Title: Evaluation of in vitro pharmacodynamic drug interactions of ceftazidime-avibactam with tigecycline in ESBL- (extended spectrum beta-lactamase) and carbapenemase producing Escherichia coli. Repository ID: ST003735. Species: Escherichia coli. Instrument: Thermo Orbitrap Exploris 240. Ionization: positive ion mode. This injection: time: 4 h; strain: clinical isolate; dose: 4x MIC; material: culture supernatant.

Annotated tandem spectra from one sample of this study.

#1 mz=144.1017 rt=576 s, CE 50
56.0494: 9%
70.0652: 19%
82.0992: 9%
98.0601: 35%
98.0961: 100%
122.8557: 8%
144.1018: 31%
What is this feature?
Composition C7H14NO2+; not identified further. Estimated probability 1.00.
Fragment ions: 144.1018 C7H14NO2+ (precursor); 98.0961 C6H12N+ (loss of CH2O2); 98.0601 C5H8NO+ (loss of C2H6O); 70.0652 C4H8N+ (loss of C3H6O2); 56.0494 C3H6N+ (loss of C4H8O2)

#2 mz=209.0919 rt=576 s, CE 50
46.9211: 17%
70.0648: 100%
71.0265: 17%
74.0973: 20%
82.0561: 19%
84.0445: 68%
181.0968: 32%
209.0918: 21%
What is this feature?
Composition C10H13N2O3+; not identified further. Class: Carboxylic acids and derivatives. Estimated probability 1.00.
Chance of each structure: 1,7-diazatricyclo[7.3.0.03,7]dodecane-2,6,8-trione, O=C1C2CCC(=O)N2C(=O)C2CCCN12 as [M+H]+ 21%; Cyclo(Pro-Glu), O=C(O)CCC1NC(=O)C2CCCN2C1=O as [M+H-H2O]+ 10%; PyroGlu-Pro, O=C1CCC(C(=O)N2CCCC2C(=O)O)N1 as [M+H-H2O]+ 6%; something else 63%
Fragment ions: 209.0918 C10H13N2O3+ (precursor); 181.0968 C9H13N2O2+ (loss of CO); 84.0445 C4H6NO+; 70.0648 C4H8N+

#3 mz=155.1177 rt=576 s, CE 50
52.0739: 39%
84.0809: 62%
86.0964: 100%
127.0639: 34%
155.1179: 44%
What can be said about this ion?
Composition C8H15N2O+; not identified further. Estimated probability 0.97.
Fragment ions: 155.1179 C8H15N2O+ (precursor); 86.0964 C5H12N+ (loss of C3H3NO); 84.0809 C5H10N+ (loss of C3H5NO)

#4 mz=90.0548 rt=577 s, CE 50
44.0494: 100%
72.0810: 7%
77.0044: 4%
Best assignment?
Composition C3H8NO2+; not identified further. Estimated probability 1.00.
Chance of each structure for C3H7NO2 [M+H]+: Alanine, CC(N)C(=O)O 26%; beta-Alanine, NCCC(=O)O 3%; something else 71%
Fragment ions: 44.0494 C2H6N+ (loss of CH2O2)

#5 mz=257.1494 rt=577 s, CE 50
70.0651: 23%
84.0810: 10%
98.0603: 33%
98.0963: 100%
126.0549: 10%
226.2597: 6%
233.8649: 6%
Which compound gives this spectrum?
Likely formula C12H20N2O4 ([M+H]+, ion C12H21N2O4+). Class: Carboxylic acids and derivatives. Estimated probability 0.76.
Chance of each structure for C12H20N2O4 [M+H]+: CCC(C)C(NC(=O)CN1CCCC1=O)C(=O)O 10%; CC(C)CC(NC(=O)C1CCCN1C=O)C(=O)O (in silico) 6%; CCC(C)C(NC(=O)C1CCCN1C=O)C(=O)O (in silico) 5%; CC(C)CC(NC(=O)CN1CCCC1=O)C(=O)O 3%; something else 76%
Fragment ions: 126.0549 C6H8NO2+; 98.0963 C6H12N+; 98.0603 C5H8NO+; 84.0810 C5H10N+; 70.0651 C4H8N+

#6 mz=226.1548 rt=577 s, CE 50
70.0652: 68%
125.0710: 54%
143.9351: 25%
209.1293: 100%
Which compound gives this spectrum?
Composition C11H20N3O2+; not identified further. Estimated probability 0.97.
Fragment ions: 209.1293 C11H17N2O2+ (loss of NH3); 125.0710 C6H9N2O+; 70.0652 C4H8N+

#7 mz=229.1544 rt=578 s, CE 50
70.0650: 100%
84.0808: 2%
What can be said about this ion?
Composition C11H21N2O3+; not identified further. Estimated probability 0.93.
Fragment ions: 70.0650 C4H8N+

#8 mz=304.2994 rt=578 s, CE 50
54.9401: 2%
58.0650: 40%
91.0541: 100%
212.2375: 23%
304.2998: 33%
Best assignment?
[M]+ of C21H38N: Benzododecinium, CCCCCCCCCCCC[N+](C)(C)Cc1ccccc1, or an isomer much like it. Class: Benzene and substituted derivatives. Estimated probability 0.97.
Chance of each structure for C21H38N [M]+: Benzododecinium, CCCCCCCCCCCC[N+](C)(C)Cc1ccccc1 97%; something else 3%
Fragment ions: 304.2998 C21H38N+ (precursor); 212.2375 C14H30N+ (loss of C7H8); 91.0541 C7H7+; 58.0650 C3H8N+

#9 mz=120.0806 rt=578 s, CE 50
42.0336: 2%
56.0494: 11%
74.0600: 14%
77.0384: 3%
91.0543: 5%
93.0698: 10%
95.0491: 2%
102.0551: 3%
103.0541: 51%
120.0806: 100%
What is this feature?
Composition C8H10N+; not identified further. Possibly formed in the source. Estimated probability 1.00.
Fragment ions: 120.0806 C8H10N+ (precursor); 103.0541 C8H7+ (loss of NH3); 93.0698 C7H9+ (loss of HCN); 91.0543 C7H7+ (loss of CH3N); 77.0384 C6H5+ (loss of C2H5N); 56.0494 C3H6N+ (loss of C5H4)

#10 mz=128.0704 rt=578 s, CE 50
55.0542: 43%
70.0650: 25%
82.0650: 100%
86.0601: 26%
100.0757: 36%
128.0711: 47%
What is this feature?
Likely formula C6H9NO2 ([M+H]+, ion C6H10NO2+). Estimated probability 0.73.
Fragment ions: 128.0711 C6H10NO2+ (precursor); 100.0757 C5H10NO+ (loss of CO); 86.0601 C4H8NO+ (loss of C2H2O); 82.0650 C5H8N+ (loss of CH2O2); 70.0650 C4H8N+ (loss of C2H2O2); 55.0542 C4H7+ (loss of C2H3NO2)

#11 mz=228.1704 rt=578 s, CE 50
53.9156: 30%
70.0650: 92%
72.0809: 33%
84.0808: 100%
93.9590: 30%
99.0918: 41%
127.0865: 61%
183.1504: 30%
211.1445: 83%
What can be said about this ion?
Composition C11H22N3O2+; not identified further. Estimated probability 0.99.
Chance of each structure for C11H21N3O2 [M+H]+: CC(C)CC1NC(=O)C(CCCN)NC1=O (in silico) 7%; 3-(4-aminobutyl)-6-propan-2-ylpiperazine-2,5-dione, CC(C)C1NC(=O)C(CCCCN)NC1=O (in silico) 4%; something else 89%
Fragment ions: 211.1445 C11H19N2O2+ (loss of NH3); 127.0865 C6H11N2O+; 99.0918 C5H11N2+; 84.0808 C5H10N+; 72.0809 C4H10N+; 70.0650 C4H8N+

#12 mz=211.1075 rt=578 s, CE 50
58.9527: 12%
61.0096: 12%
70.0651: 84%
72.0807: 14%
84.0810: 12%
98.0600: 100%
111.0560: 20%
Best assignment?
Composition C10H15N2O3+; not identified further. Estimated probability 0.99.
Fragment ions: 111.0560 C5H7N2O+; 98.0600 C5H8NO+; 84.0810 C5H10N+; 72.0807 C4H10N+; 70.0651 C4H8N+

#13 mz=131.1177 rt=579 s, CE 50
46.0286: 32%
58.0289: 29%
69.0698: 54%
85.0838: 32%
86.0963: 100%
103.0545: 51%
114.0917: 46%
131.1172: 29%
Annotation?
Likely formula C6H14N2O ([M+H]+, ion C6H15N2O+). Class: Carboxylic acids and derivatives. Estimated probability 0.97.
Chance of each structure for C6H14N2O [M+H]+: N-(5-aminopentyl)formamide, NCCCCCNC=O 45%; something else 55%
Fragment ions: 131.1172 C6H15N2O+ (precursor); 114.0917 C6H12NO+ (loss of NH3); 86.0963 C5H12N+ (loss of CH3NO); 69.0698 C5H9+ (loss of CH6N2O); 58.0289 C2H4NO+ (loss of C4H11N); 46.0286 CH4NO+ (loss of C5H11N)

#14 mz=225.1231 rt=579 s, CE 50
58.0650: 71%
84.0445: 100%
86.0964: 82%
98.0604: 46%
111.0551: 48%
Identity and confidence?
Composition C11H17N2O3+; not identified further. Estimated probability 0.98.
Fragment ions: 111.0551 C5H7N2O+; 98.0604 C5H8NO+; 86.0964 C5H12N+; 84.0445 C4H6NO+; 58.0650 C3H8N+

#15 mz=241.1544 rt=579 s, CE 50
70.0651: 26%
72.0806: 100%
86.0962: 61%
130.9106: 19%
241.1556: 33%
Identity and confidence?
Composition C12H21N2O3+; not identified further. Estimated probability 0.99.
Fragment ions: 241.1556 C12H21N2O3+ (precursor); 86.0962 C5H12N+; 72.0806 C4H10N+; 70.0651 C4H8N+

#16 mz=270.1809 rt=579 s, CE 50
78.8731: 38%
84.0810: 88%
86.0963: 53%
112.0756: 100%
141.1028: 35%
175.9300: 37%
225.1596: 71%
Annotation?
Composition C13H24N3O3+; not identified further. Class: Carboxylic acids and derivatives. Estimated probability 0.94.
Fragment ions: 225.1596 C12H21N2O2+ (loss of CH3NO); 141.1028 C7H13N2O+; 112.0756 C6H10NO+; 86.0963 C5H12N+; 84.0810 C5H10N+

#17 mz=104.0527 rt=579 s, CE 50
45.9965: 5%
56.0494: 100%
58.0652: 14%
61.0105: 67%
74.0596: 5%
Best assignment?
Composition C4H10NS+; not identified further. Possibly formed in the source. Estimated probability 1.00.
Fragment ions: 61.0105 C2H5S+ (loss of C2H5N); 58.0652 C3H8N+ (loss of CH2S); 56.0494 C3H6N+ (loss of CH4S)

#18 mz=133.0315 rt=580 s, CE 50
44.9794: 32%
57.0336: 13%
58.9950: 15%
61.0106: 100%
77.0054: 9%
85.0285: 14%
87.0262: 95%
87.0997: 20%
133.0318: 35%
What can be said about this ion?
Composition C5H9O2S+; not identified further. Estimated probability 1.00.
Fragment ions: 133.0318 C5H9O2S+ (precursor); 87.0262 C4H7S+ (loss of CH2O2); 85.0285 C4H5O2+ (loss of CH4S); 77.0054 C2H5OS+ (loss of C3H4O); 61.0106 C2H5S+ (loss of C3H4O2); 58.9950 C2H3S+ (loss of C3H6O2); 57.0336 C3H5O+ (loss of C2H4OS); 44.9794 CHS+ (loss of C4H8O2)

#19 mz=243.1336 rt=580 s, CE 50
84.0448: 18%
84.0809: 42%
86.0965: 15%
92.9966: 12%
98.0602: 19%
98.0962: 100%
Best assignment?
Composition C11H19N2O4+; not identified further. Estimated probability 0.99.
Fragment ions: 98.0962 C6H12N+; 98.0602 C5H8NO+; 86.0965 C5H12N+; 84.0809 C5H10N+; 84.0448 C4H6NO+

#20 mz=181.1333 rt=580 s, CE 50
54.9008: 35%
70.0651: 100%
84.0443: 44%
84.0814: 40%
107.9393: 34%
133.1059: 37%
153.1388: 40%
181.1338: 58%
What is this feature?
Composition C10H17N2O+; not identified further. Estimated probability 0.99.
Fragment ions: 181.1338 C10H17N2O+ (precursor); 153.1388 C9H17N2+ (loss of CO); 84.0814 C5H10N+ (loss of C5H7NO); 84.0443 C4H6NO+ (loss of C6H11N); 70.0651 C4H8N+
